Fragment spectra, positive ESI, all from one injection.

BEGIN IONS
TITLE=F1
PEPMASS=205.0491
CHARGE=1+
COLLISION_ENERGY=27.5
57.0707 6
69.9797 4
81.0340 4 C5H5O+
85.0288 3
93.0703 3
97.0288 14 C5H5O2+
99.0446 3
103.0545 28 C8H7+
109.0286 9 C6H5O2+ (C5H4O2 lost)
118.0652 3
121.0283 5 C7H5O2+ (C4H4O2 lost)
121.0645 3
121.1012 3
131.0490 49 C9H7O+ (C2H2O3 lost)
146.0597 5
149.0231 39 C8H5O3+ (C3H4O lost)
149.0595 6 C9H9O2+ (C2O2 lost)
159.0438 100 C10H7O2+ (CH2O2 lost)
177.0544 23 C10H9O3+ (CO lost)
187.0385 84 C11H7O3+ (H2O lost)
188.0701 6
205.0492 96 C11H9O4+ precursor
END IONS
Ion formula C11H9O4+; adduct and structure open. (p = 0.99).

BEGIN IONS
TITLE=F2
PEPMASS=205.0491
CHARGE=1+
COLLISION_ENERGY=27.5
57.0706 3
85.0289 2
95.0496 3
97.0286 7 C5H5O2+
103.0545 15 C8H7+
107.0493 17 C7H7O+ (C4H2O3 lost)
109.0287 5 C6H5O2+ (C5H4O2 lost)
121.0283 6 C7H5O2+ (C4H4O2 lost)
121.0648 7 C8H9O+ (C3O3 lost)
131.0491 41 C9H7O+ (C2H2O3 lost)
135.0437 4 C8H7O2+ (C3H2O2 lost)
141.0334 3
146.0600 3
149.0232 21 C8H5O3+ (C3H4O lost)
149.0595 23 C9H9O2+ (C2O2 lost)
159.0439 9 C10H7O2+ (CH2O2 lost)
177.0544 100 C10H9O3+ (CO lost)
187.0508 15
188.0700 3
205.0493 85 C11H9O4+ precursor
END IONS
Ion formula C11H9O4+; adduct and structure open. (p = 1.00).

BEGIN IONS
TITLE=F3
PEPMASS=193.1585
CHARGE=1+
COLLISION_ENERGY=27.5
55.0549 5 C4H7+
67.0549 9 C5H7+
69.0705 9 C5H9+
81.0703 8 C6H9+
91.0545 8 C7H7+
93.0702 7 C7H9+
95.0495 5 C6H7O+ (C7H14 lost)
95.0859 25 C7H11+ (C6H10O lost)
105.0702 18 C8H9+ (C5H12O lost)
107.0858 9 C8H11+ (C5H10O lost)
109.0650 4 C7H9O+ (C6H12 lost)
109.1014 22 C8H13+ (C5H8O lost)
119.0856 54 C9H11+ (C4H10O lost)
133.0648 6
133.1010 63 C10H13+ (C3H8O lost)
135.1167 17 C10H15+ (C3H6O lost)
137.0961 9 C9H13O+ (C4H8 lost)
147.1165 17 C11H15+ (C2H6O lost)
149.1328 5 C11H17+ (C2H4O lost)
161.0594 6
175.1479 100 C13H19+ (H2O lost)
193.1586 18 C13H21O+ precursor
END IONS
Ion formula C13H21O+; adduct and structure open. (p = 1.00).

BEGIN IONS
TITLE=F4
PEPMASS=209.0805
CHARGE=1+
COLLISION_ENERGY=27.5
55.0186 32 C3H3O+
55.0550 35 C4H7+
83.0496 39 C5H7O+
91.0547 48 C7H7+
93.0339 24 C6H5O+
93.0703 37 C7H9+
95.0496 46 C6H7O+
103.0546 23 C8H7+
106.0415 70 C7H6O+•
107.0856 35 C8H11+
109.0650 23 C7H9O+
121.0649 83 C8H9O+ (C3H4O3 lost)
121.1012 27 C9H13+ (C2O4 lost)
133.1010 20
149.0595 100 C9H9O2+ (C2H4O2 lost)
151.1115 26
153.0907 26 C9H13O2+ (C2O2 lost)
167.1428 37
177.0544 54 C10H9O3+ (CH4O lost)
181.0855 26 C10H13O3+ (CO lost)
191.1429 25
209.0795 35 C11H13O4+ precursor
END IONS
Ion formula C11H13O4+; adduct and structure open. (p = 1.00).

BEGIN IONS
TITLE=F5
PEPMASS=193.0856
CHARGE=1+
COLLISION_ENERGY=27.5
79.0548 28 C6H7+
91.0546 16 C7H7+
95.0497 7 C6H7O+ (C5H6O2 lost)
103.0546 20 C8H7+ (C3H6O3 lost)
105.0701 100 C8H9+ (C3H4O3 lost)
107.0495 13 C7H7O+ (C4H6O2 lost)
109.0649 6 C7H9O+ (C4H4O2 lost)
115.0543 8 C9H7+ (C2H6O3 lost)
118.0415 19 C8H6O+•
119.0491 5 C8H7O+ (C3H6O2 lost)
120.0573 6
121.0652 7 C8H9O+ (C3H4O2 lost)
122.0731 7
133.0647 72 C9H9O+ (C2H4O2 lost)
135.0438 8
135.0800 9 C9H11O+ (C2H2O2 lost)
137.0596 26 C8H9O2+ (C3H4O lost)
148.0516 5
150.0674 29 C9H10O2+•
161.0597 9 C10H9O2+ (CH4O lost)
165.0909 55 C10H13O2+ (CO lost)
193.0858 65 C11H13O3+ precursor
END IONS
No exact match. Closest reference: 1-acetyl-2,4-dimethoxybenzene, COc1ccc(C(C)=O)c(OC)c1 ([M+H-H2O]+ 163.0754), shifted by +30.0106 (+CH2O). Ion formula C11H13O3+. The formula is firmer than the structure. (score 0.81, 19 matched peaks).

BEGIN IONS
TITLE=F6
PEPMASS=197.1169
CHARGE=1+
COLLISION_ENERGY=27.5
55.0186 8 C3H3O+
55.0550 14 C4H7+
67.0549 6 C5H7+
81.0704 24 C6H9+
93.0704 7 C7H9+
99.0444 6 C5H7O2+ (C6H10O lost)
105.0701 9 C8H9+ (C3H8O3 lost)
107.0857 15 C8H11+ (C3H6O3 lost)
109.0650 10 C7H9O+ (C4H8O2 lost)
109.1013 8 C8H13+ (C3H4O3 lost)
125.0597 64 C7H9O2+ (C4H8O lost)
127.0390 23 C6H7O3+ (C5H10 lost)
132.9581 6
133.1011 15 C10H13+ (CH2O2 + H2O lost)
137.0595 100 C8H9O2+ (C3H8O lost)
137.0957 13 C9H13O+ (C2H4O2 lost)
150.9687 16
155.9740 7
161.0957 14 C11H13O+ (2 H2O lost)
173.9846 16
179.1064 28 C11H15O2+ (H2O lost)
197.1170 28 C11H17O3+ precursor
END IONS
Ion formula C11H17O3+; adduct and structure open. (p = 1.00).

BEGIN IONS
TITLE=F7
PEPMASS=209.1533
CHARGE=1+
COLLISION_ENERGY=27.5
55.0550 22 C4H7+
69.0706 14 C5H9+
81.0705 17 C6H9+
83.0497 28 C5H7O+
83.0861 16 C6H11+
93.0703 12 C7H9+
95.0495 51 C6H7O+
95.0860 25 C7H11+
107.0857 38 C8H11+
109.0650 14 C7H9O+
109.1013 21 C8H13+
121.1012 34 C9H13+ (C4H8O2 lost)
125.0960 14 C8H13O+ (C5H8O lost)
133.1011 16 C10H13+ (C3H8O2 lost)
135.0804 12 C9H11O+ (C4H10O lost)
149.1322 23 C11H17+ (C2H4O2 lost)
151.1116 100 C10H15O+ (C3H6O lost)
153.0908 16 C9H13O2+ (C4H8 lost)
167.1429 22 C11H19O+ (C2H2O lost)
173.1323 16 C13H17+ (2 H2O lost)
191.1428 43 C13H19O+ (H2O lost)
209.1533 30 C13H21O2+ precursor
END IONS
Ion formula C13H21O2+; adduct and structure open. (p = 1.00).

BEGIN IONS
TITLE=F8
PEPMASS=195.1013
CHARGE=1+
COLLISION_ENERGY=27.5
79.0548 9 C6H7+
89.0390 2
91.0546 6 C7H7+
93.0703 2
95.0495 5 C6H7O+
103.0545 8 C8H7+ (C3H8O3 lost)
105.0701 10 C8H9+ (C3H6O3 lost)
107.0494 100 C7H7O+ (C4H8O2 lost)
107.0858 2
115.0543 7 C9H7+ (C2H8O3 lost)
117.0335 5 C8H5O+ (C3H10O2 lost)
117.0699 3
120.0570 3
135.0803 26 C9H11O+ (C2H4O2 lost)
145.0282 9
149.0593 2
163.0389 3
163.0751 53 C10H11O2+ (CH4O lost)
167.0701 6 C9H11O3+ (C2H4 lost)
177.0544 13
180.0783 2
195.1013 14 C11H15O3+ precursor
END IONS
Likely formula C11H14O3 ([M+H]+, ion C11H15O3+). (p = 0.72).
Possible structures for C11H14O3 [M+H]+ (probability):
25% 2,6-Dimethoxy-4-(1-propenyl)phenol, CC=Cc1cc(OC)c(O)c(OC)c1
75% other

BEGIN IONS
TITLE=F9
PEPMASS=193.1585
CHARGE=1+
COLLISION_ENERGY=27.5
69.0706 31 C5H9+
71.0498 21 C4H7O+
81.0704 22 C6H9+
85.0652 11 C5H9O+
93.0704 30 C7H9+
95.0495 30 C6H7O+ (C7H14 lost)
95.0859 22 C7H11+ (C6H10O lost)
97.1015 10 C7H13+ (C6H8O lost)
99.0805 10 C6H11O+ (C7H10 lost)
105.0701 14 C8H9+ (C5H12O lost)
107.0858 31 C8H11+ (C5H10O lost)
109.0651 100 C7H9O+ (C6H12 lost)
109.1017 16 C8H13+ (C5H8O lost)
119.0856 25 C9H11+ (C4H10O lost)
123.1170 26 C9H15+ (C4H6O lost)
133.1013 22 C10H13+ (C3H8O lost)
135.1168 37 C10H15+ (C3H6O lost)
137.0959 15 C9H13O+ (C4H8 lost)
149.1322 13 C11H17+ (C2H4O lost)
150.0310 13
175.1480 52 C13H19+ (H2O lost)
193.1586 88 C13H21O+ precursor
END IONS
Ion formula C13H21O+; adduct and structure open. (p = 1.00).
Possible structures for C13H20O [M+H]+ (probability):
39% Ionone, CC(=O)C=CC1C(C)=CCCC1(C)C
10% pseudoionone, CC(=O)C=CC=C(C)CCC=C(C)C
4% 7-methyl-4-propan-2-yl-1,3,3a,4,5,7a-hexahydroinden-2-one, CC1=CCC(C(C)C)C2CC(=O)CC12
47% other

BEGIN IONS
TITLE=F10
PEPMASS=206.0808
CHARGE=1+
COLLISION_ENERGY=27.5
87.0081 3
93.0703 2
103.0545 12 C8H7+
118.0652 17 C8H8N+ (C3H4O3 lost)
120.0808 100 C8H10N+ (C3H2O3 lost)
146.0598 13 C9H8NO+ (C2H4O2 lost)
188.0704 13 C11H10NO2+ (H2O lost)
206.0809 8 C11H12NO3+ precursor
END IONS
Ion formula C11H12NO3+; adduct and structure open. (p = 1.00).
Possible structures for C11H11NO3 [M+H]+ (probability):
12% 3-(2,3-dihydroindol-1-yl)-3-oxopropanoic acid, O=C(O)CC(=O)N1CCc2ccccc21
3% O=C(O)CC(=O)NC=Cc1ccccc1 (in silico)
85% other

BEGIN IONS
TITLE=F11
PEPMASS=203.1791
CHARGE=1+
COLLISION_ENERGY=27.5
55.0549 5 C4H7+
67.0549 12 C5H7+
69.0706 14 C5H9+
79.0547 4 C6H7+
81.0704 31 C6H9+
83.0860 4 C6H11+
91.0547 9 C7H7+
93.0702 10 C7H9+
95.0859 28 C7H11+
105.0701 58 C8H9+ (C7H14 lost)
107.0858 15 C8H11+ (C7H12 lost)
109.1014 40 C8H13+ (C7H10 lost)
119.0856 57 C9H11+ (C6H12 lost)
121.1012 12 C9H13+ (C6H10 lost)
123.1169 45 C9H15+ (C6H8 lost)
131.0853 3 C10H11+ (C5H12 lost)
133.1010 31 C10H13+ (C5H10 lost)
145.1007 3 C11H13+ (C4H10 lost)
147.1166 52 C11H15+ (C4H8 lost)
161.1324 16 C12H17+ (C3H6 lost)
175.1485 5 C13H19+ (C2H4 lost)
203.1792 100 C15H23+ precursor
END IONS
Ion formula C15H23+; adduct and structure open. (p = 1.00).

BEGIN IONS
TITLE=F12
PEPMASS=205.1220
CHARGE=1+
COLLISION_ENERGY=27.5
53.0393 3
57.0707 2
69.0343 2
81.0340 2
85.0288 2
91.0546 16 C7H7+
93.0703 58 C7H9+
95.0496 7 C6H7O+
97.0288 4 C5H5O2+
103.0546 2
105.0699 2
109.0285 3
118.0653 3
121.0648 100 C8H9O+ (C5H8O lost)
146.0598 6
149.0232 12
159.1166 4 C12H15+ (CH2O2 lost)
188.0706 6
205.1221 19 C13H17O2+ precursor
END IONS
Ion formula C13H17O2+; adduct and structure open. (p = 1.00).

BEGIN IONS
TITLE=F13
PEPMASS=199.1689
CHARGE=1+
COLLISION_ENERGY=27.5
55.0186 11 C3H3O+
55.0551 10 C4H7+
67.0549 21 C5H7+
69.0706 33 C5H9+
73.0290 100 C3H5O2+
74.0971 8
79.0548 9 C6H7+
81.0704 22 C6H9+
83.0496 12 C5H7O+
83.0860 7 C6H11+
93.0703 15 C7H9+
95.0859 46 C7H11+
101.0599 11 C5H9O2+ (C7H14 lost)
107.0858 14 C8H11+ (C4H12O2 lost)
109.1014 8 C8H13+ (C4H10O2 lost)
111.0806 6 C7H11O+ (C5H12O lost)
116.9720 7
121.1011 12 C9H13+ (C3H10O2 lost)
137.1324 12 C10H17+ (C2H6O2 lost)
163.1481 8 C12H19+ (2 H2O lost)
175.9854 7
181.1587 7 C12H21O+ (H2O lost)
END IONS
Likely formula C12H22O2 ([M+H]+, ion C12H23O2+). (p = 0.96).

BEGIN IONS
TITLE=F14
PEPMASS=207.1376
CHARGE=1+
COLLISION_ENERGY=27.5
55.0550 15 C4H7+
69.0342 25 C4H5O+
79.0546 5 C6H7+
91.0545 9 C7H7+
93.0702 5 C7H9+
95.0859 7 C7H11+
105.0701 12 C8H9+
107.0493 4
107.0857 10 C8H11+
109.0650 8 C7H9O+ (C6H10O lost)
119.0856 9 C9H11+ (C4H8O2 lost)
121.0648 57 C8H9O+ (C5H10O lost)
121.1012 6 C9H13+ (C4H6O2 lost)
123.0805 16 C8H11O+ (C5H8O lost)
133.0647 32 C9H9O+ (C4H10O lost)
135.0804 9 C9H11O+ (C4H8O lost)
147.1170 5 C11H15+ (C2H4O2 lost)
149.0959 9 C10H13O+ (C3H6O lost)
151.0756 8 C9H11O2+ (C4H8 lost)
163.1116 100 C11H15O+ (C2H4O lost)
189.1273 11 C13H17O+ (H2O lost)
207.1377 49 C13H19O2+ precursor
END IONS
Ion formula C13H19O2+; adduct and structure open. (p = 1.00).

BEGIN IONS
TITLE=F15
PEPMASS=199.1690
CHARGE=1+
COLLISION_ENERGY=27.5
55.0186 12 C3H3O+
55.0550 9 C4H7+
57.0707 7 C4H9+
67.0550 18 C5H7+
69.0706 33 C5H9+
73.0291 100 C3H5O2+
79.0549 9 C6H7+
81.0704 25 C6H9+
83.0496 13 C5H7O+
83.0860 7 C6H11+
93.0703 16 C7H9+
95.0859 46 C7H11+
101.0601 10 C5H9O2+ (C7H14 lost)
107.0858 16 C8H11+ (C4H12O2 lost)
109.1013 9 C8H13+ (C4H10O2 lost)
111.0442 8
111.0807 6 C7H11O+ (C5H12O lost)
121.1012 12 C9H13+ (C3H10O2 lost)
137.1323 13 C10H17+ (C2H6O2 lost)
163.1481 8 C12H19+ (2 H2O lost)
175.9851 6
181.1584 8 C12H21O+ (H2O lost)
END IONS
Likely formula C12H22O2 ([M+H]+, ion C12H23O2+). (p = 0.96).

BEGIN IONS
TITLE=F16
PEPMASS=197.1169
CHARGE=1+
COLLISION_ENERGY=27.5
67.0550 13
70.9585 10
81.0706 10 C6H9+
91.0547 19 C7H7+
93.0703 25 C7H9+
95.0495 16 C6H7O+
105.0702 28 C8H9+ (C3H8O3 lost)
107.0858 65 C8H11+ (C3H6O3 lost)
109.0650 10 C7H9O+ (C4H8O2 lost)
109.1014 10 C8H13+ (C3H4O3 lost)
111.9847 9
119.0856 11 C9H11+ (C2H6O3 lost)
132.9581 12
133.1011 67 C10H13+ (CH2O2 + H2O lost)
135.1167 55 C10H15+ (CH2O3 lost)
137.0593 9 C8H9O2+ (C3H8O lost)
150.9686 28
155.9740 12
161.0960 37 C11H13O+ (2 H2O lost)
173.9847 25
179.1064 100 C11H15O2+ (H2O lost)
197.1170 87 C11H17O3+ precursor
END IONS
Level 3: C11H16O3 | [M+H]+ | Loliolide or isomer | CC1(C)CC(O)CC2(C)OC(=O)C=C12. Class: Benzofurans. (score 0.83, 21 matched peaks).

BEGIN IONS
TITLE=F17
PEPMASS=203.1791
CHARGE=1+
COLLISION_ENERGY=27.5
60.0452 38
67.0549 14 C5H7+
69.0705 14 C5H9+
81.0704 29 C6H9+
84.0449 20
91.0546 13 C7H7+
93.0702 9 C7H9+
95.0859 37 C7H11+
96.0447 12
97.0288 12
105.0701 100 C8H9+ (C7H14 lost)
107.0857 18 C8H11+ (C7H12 lost)
109.1014 31 C8H13+ (C7H10 lost)
114.0550 15
119.0855 54 C9H11+ (C6H12 lost)
121.1011 15 C9H13+ (C6H10 lost)
126.0549 25
133.1010 53 C10H13+ (C5H10 lost)
147.1166 70 C11H15+ (C4H8 lost)
161.1325 24 C12H17+ (C3H6 lost)
175.1480 15 C13H19+ (C2H4 lost)
203.1792 94 C15H23+ precursor
END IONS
Ion formula C15H23+; adduct and structure open. (p = 1.00).

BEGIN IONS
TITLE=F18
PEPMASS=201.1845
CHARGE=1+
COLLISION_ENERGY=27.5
55.0550 10 C4H7+
57.0341 4
57.0707 74 C4H9+
67.0549 25 C5H7+
69.0706 14 C5H9+
71.0499 5 C4H7O+
71.0862 100 C5H11+
81.0704 54 C6H9+
83.0860 10 C6H11+
85.0652 2
85.1017 58 C6H13+
95.0859 62 C7H11+
97.1015 7 C7H13+
109.1014 10 C8H13+ (C4H12O2 lost)
118.9675 6
123.1167 3
137.1322 9 C10H17+ (C2H8O2 lost)
155.1429 49 C10H19O+ (C2H6O lost)
177.9801 5
183.1742 36 C12H23O+ (H2O lost)
201.1846 6 C12H25O2+ precursor
END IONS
Likely formula C12H24O2 ([M+H]+, ion C12H25O2+). (p = 0.93).

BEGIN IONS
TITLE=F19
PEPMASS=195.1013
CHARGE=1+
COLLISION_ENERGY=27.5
79.0548 12 C6H7+
89.0388 4
91.0546 8 C7H7+
95.0495 7 C6H7O+
103.0545 11 C8H7+ (C3H8O3 lost)
105.0702 11 C8H9+ (C3H6O3 lost)
107.0493 100 C7H7O+ (C4H8O2 lost)
107.0857 4 C8H11+ (C3H4O3 lost)
115.0542 7 C9H7+ (C2H8O3 lost)
117.0335 7 C8H5O+ (C3H10O2 lost)
133.0281 3
135.0439 3
135.0802 27 C9H11O+ (C2H4O2 lost)
145.0282 15
149.0595 5 C9H9O2+ (C2H6O lost)
154.0622 7
163.0388 27
163.0751 40 C10H11O2+ (CH4O lost)
167.0701 43 C9H11O3+ (C2H4 lost)
177.0544 25
180.0776 8
195.1012 55 C11H15O3+ precursor
END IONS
Ion formula C11H15O3+; adduct and structure open. (p = 1.00).
Possible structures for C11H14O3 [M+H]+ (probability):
15% 2,6-Dimethoxy-4-(1-propenyl)phenol, CC=Cc1cc(OC)c(O)c(OC)c1
85% other

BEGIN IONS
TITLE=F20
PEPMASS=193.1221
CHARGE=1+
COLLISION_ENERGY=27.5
67.0550 10 C5H7+
79.0548 28 C6H7+
81.0704 19 C6H9+
91.0547 32 C7H7+
93.0703 28 C7H9+
95.0495 11 C6H7O+ (C6H10O lost)
103.0545 15 C8H7+ (C4H10O2 lost)
105.0701 100 C8H9+ (C4H8O2 lost)
107.0857 28 C8H11+ (C4H6O2 lost)
109.0649 17 C7H9O+ (C5H8O lost)
109.1014 28 C8H13+ (C4H4O2 lost)
119.0857 13 C9H11+ (C3H6O2 lost)
123.1168 19 C9H15+ (C3H2O2 lost)
133.0647 48 C9H9O+ (C3H8O lost)
133.1011 36 C10H13+ (C2H4O2 lost)
135.0804 14 C9H11O+ (C3H6O lost)
137.0596 19 C8H9O2+ (C4H8 lost)
150.0673 17 C9H10O2+•
151.1116 37 C10H15O+ (C2H2O lost)
165.0910 31 C10H13O2+ (C2H4 lost)
175.1479 18
193.1216 10 C12H17O2+ precursor
END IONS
Ion formula C12H17O2+; adduct and structure open. (p = 1.00).

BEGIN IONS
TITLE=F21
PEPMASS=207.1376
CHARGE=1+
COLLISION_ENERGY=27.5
55.0550 5 C4H7+
57.0706 6 C4H9+
67.0549 26 C5H7+
81.0704 5 C6H9+
85.0653 11 C5H9O+
91.0547 8 C7H7+
93.0703 10 C7H9+
95.0859 100 C7H11+
105.0701 14 C8H9+
107.0856 16 C8H11+
113.0600 9 C6H9O2+ (C7H10 lost)
119.0856 19 C9H11+ (C4H8O2 lost)
121.1011 14 C9H13+ (C4H6O2 lost)
123.0804 42 C8H11O+ (C5H8O lost)
123.1174 5 C9H15+ (C4H4O2 lost)
135.1166 6 C10H15+ (C3H4O2 lost)
147.1168 12 C11H15+ (C2H4O2 lost)
149.0959 45 C10H13O+ (C3H6O lost)
161.1322 14 C12H17+ (CH2O2 lost)
165.1275 10 C11H17O+ (C2H2O lost)
189.1270 16 C13H17O+ (H2O lost)
207.1377 25 C13H19O2+ precursor
END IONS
Ion formula C13H19O2+; adduct and structure open. (p = 1.00).
Possible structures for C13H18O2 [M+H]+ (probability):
8% 4-Oxo-b-ionone, CC(=O)C=CC1=C(C)C(=O)CCC1(C)C
5% 3,5,5-trimethyl-4-[(E)-3-oxobut-1-enyl]cyclohex-2-en-1-one, CC(=O)C=CC1C(C)=CC(=O)CC1(C)C
87% other

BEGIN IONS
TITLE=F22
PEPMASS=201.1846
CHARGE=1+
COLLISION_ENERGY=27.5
55.0550 10 C4H7+
57.0342 3
57.0707 73 C4H9+
67.0550 23 C5H7+
69.0705 11 C5H9+
71.0498 5 C4H7O+
71.0862 100 C5H11+
81.0704 48 C6H9+
83.0861 12 C6H11+
85.0653 3
85.1017 55 C6H13+
95.0860 56 C7H11+
97.1017 8 C7H13+
109.1014 10 C8H13+ (C4H12O2 lost)
111.1169 3
137.1324 7 C10H17+ (C2H8O2 lost)
155.1429 40 C10H19O+ (C2H6O lost)
183.1742 29 C12H23O+ (H2O lost)
201.1851 6 C12H25O2+ precursor
END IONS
Likely formula C12H24O2 ([M+H]+, ion C12H25O2+). (p = 0.93).

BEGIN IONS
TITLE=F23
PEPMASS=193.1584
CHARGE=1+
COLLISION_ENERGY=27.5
69.0705 44 C5H9+
79.0548 17 C6H7+
81.0704 32 C6H9+
83.0860 17 C6H11+
93.0703 25 C7H9+
95.0495 14 C6H7O+ (C7H14 lost)
95.0859 38 C7H11+ (C6H10O lost)
97.0652 28 C6H9O+ (C7H12 lost)
105.0701 49 C8H9+ (C5H12O lost)
107.0857 36 C8H11+ (C5H10O lost)
109.0649 57 C7H9O+ (C6H12 lost)
109.1013 28 C8H13+ (C5H8O lost)
119.0856 49 C9H11+ (C4H10O lost)
121.1011 14 C9H13+ (C4H8O lost)
123.0804 43 C8H11O+ (C5H10 lost)
133.0647 25
133.1010 100 C10H13+ (C3H8O lost)
135.1167 72 C10H15+ (C3H6O lost)
137.0958 20 C9H13O+ (C4H8 lost)
161.0596 25
175.1479 85 C13H19+ (H2O lost)
193.1585 99 C13H21O+ precursor
END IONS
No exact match. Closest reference: 12-Hydroxy lauric acid, O=C(O)CCCCCCCCCCCO ([M+H-2H2O]+ 181.1587), shifted by +12.0000 (+C). Ion formula C13H21O+. The formula is firmer than the structure.

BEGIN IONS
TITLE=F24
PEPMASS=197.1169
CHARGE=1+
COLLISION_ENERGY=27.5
70.9585 5
79.0548 7 C6H7+
81.0704 8 C6H9+
91.0546 12 C7H7+
93.0703 18 C7H9+
105.0701 27 C8H9+ (C3H8O3 lost)
107.0857 100 C8H11+ (C3H6O3 lost)
109.1013 6 C8H13+ (C3H4O3 lost)
111.9846 6
119.0856 15 C9H11+ (C2H6O3 lost)
121.1013 17
132.9582 7
133.1010 63 C10H13+ (CH2O2 + H2O lost)
149.0958 10
150.9686 17
151.1115 21 C10H15O+ (CH2O2 lost)
155.9739 8
161.0959 19 C11H13O+ (2 H2O lost)
167.1064 32
173.9846 13
179.1064 45 C11H15O2+ (H2O lost)
197.1169 79 C11H17O3+ precursor
END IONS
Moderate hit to Loliolide, CC1(C)CC(O)CC2(C)OC(=O)C=C12; C11H16O3 as [M+H]+. The formula is firmer than the structure. Belongs to Organoheterocyclic compounds / Benzofurans. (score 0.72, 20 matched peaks).

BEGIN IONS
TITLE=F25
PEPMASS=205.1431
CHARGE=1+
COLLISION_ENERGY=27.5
55.0550 14 C4H7+
57.0707 4
67.0549 46 C5H7+
69.0342 5 C4H5O+
79.0548 4
81.0341 3
81.0704 100 C6H9+
83.0861 3
85.0288 4 C4H5O2+
95.0861 3
97.0288 7 C5H5O2+
97.1015 3
109.0285 5
118.0653 5
120.0809 13
123.1169 62 C9H15+ (CH6O4 lost)
127.0389 3
141.1272 19 C9H17O+ (CH2O2 + H2O lost)
146.0598 5
149.0232 14
159.1378 5 C9H19O2+ (CH2O2 lost)
188.0705 5
END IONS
C10H21O4+ fits the precursor and fragments; [M+H]+ of C10H20O4. Structure not assigned.

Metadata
Species named by the depositors: Houttuynia cordata
Instrument: Q Exactive
Title: Reference metabolome of Houttuynia cordata, several tissues, redundant spectra removed
